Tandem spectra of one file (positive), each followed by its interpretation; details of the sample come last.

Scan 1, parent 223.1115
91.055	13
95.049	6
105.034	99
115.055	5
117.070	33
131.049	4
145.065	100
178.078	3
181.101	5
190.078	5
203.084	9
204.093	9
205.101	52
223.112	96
C16H15O+; most likely C16H14O as [M+H]+. No structure assigned. (p = 0.90). RT 10.0 min.
Ranked candidates for C16H14O [M+H]+: Dypnone, CC(=CC(=O)c1ccccc1)c1ccccc1: 27%; 2-methyl-1,3-diphenylprop-2-en-1-one, CC(=Cc1ccccc1)C(=O)c1ccccc1: 4%; none of these: 69%
Peaks: 223.112 precursor; 205.101 C16H13+ (H2O lost); 181.101 C14H13+ (C2H2O lost); 145.065 C10H9O+ (C6H6 lost); 131.049 C9H7O+ (C7H8 lost); 117.070 C9H9+ (C7H6O lost); 115.055 C9H7+ (C7H8O lost); 105.034 C7H5O+ (C9H10 lost); 95.049 C6H7O+ (C10H8 lost); 91.055 C7H7+ (C9H8O lost)

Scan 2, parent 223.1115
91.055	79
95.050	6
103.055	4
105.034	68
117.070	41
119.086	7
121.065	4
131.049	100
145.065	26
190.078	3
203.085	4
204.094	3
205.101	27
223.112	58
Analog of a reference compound (Cc1ccc(C=CC(=O)c2ccccc2)c(C)c1); mass difference -14.0157, -CH2. So [M+H]+ of C16H14O. Most simply one CH2 fewer (demethylated form or lower homolog), position undetermined. The scaffold is a hypothesis. RT 10.1 min.
Peaks: 223.112 precursor; 205.101 C16H13+ (H2O lost); 145.065 C10H9O+ (C6H6 lost); 131.049 C9H7O+ (C7H8 lost); 121.065 C8H9O+ (C8H6 lost); 119.086 C9H11+ (C7H4O lost); 117.070 C9H9+ (C7H6O lost); 105.034 C7H5O+ (C9H10 lost); 103.055 C8H7+ (C8H8O lost); 95.050 C6H7O+ (C10H8 lost); 91.055 C7H7+ (C9H8O lost)

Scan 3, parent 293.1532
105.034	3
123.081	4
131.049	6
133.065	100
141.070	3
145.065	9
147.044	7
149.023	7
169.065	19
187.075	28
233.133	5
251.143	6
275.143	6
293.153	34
The ion is C20H21O2+. (p = 0.99). RT 10.1 min.
Peaks: 293.153 precursor; 251.143 C18H19O+ (C2H2O lost); 233.133 C18H17+ (C2H4O2 lost); 187.075 C12H11O2+ (C8H10 lost); 169.065 C12H9O+ (C8H12O lost); 147.044 C9H7O2+ (C11H14 lost); 145.065 C10H9O+ (C10H12O lost); 133.065 C9H9O+ (C11H12O lost); 131.049 C9H7O+ (C11H14O lost); 123.081 C8H11O+ (C12H10O lost)

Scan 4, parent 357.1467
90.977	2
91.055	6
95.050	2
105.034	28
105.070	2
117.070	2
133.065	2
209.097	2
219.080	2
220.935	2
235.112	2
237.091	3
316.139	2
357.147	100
Best formula C19H26O4 as [M+K]+; not identified further. RT 10.1 min.
Peaks: 357.147 precursor; 235.112 C17H15O+ (C2H11KO3 lost); 133.065 C9H9O+; 117.070 C9H9+; 105.070 C8H9+; 105.034 C7H5O+; 95.050 C6H7O+; 91.055 C7H7+

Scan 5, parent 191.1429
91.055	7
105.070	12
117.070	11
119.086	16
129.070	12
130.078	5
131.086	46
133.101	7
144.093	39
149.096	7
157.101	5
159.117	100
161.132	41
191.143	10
The ion is C13H19O+. Likely class: Benzene and substituted derivatives. (p = 1.00). RT 10.2 min.
Peaks: 191.143 precursor; 161.132 C12H17+ (CH2O lost); 159.117 C12H15+ (CH4O lost); 157.101 C12H13+ (CH6O lost); 149.096 C10H13O+ (C3H6 lost); 144.093 C11H12+•; 133.101 C10H13+ (C3H6O lost); 131.086 C10H11+ (C3H8O lost); 129.070 C10H9+ (C3H10O lost); 119.086 C9H11+ (C4H8O lost); 117.070 C9H9+ (C4H10O lost); 105.070 C8H9+ (C5H10O lost); 91.055 C7H7+ (C6H12O lost)

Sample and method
Source given for the study: environmental samples
Mass spectrometer: Q Exactive
Study design: Marine sediment was sampled with XAD resin used for in situ extraction of metabolites, and analysed by LC-MS/MS. Runs include sediment extracts, blanks, process controls and a QC.
Preparation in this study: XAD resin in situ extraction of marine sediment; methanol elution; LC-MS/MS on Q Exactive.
Extract: XAD resin in situ extraction
Material: marine sediment
Title: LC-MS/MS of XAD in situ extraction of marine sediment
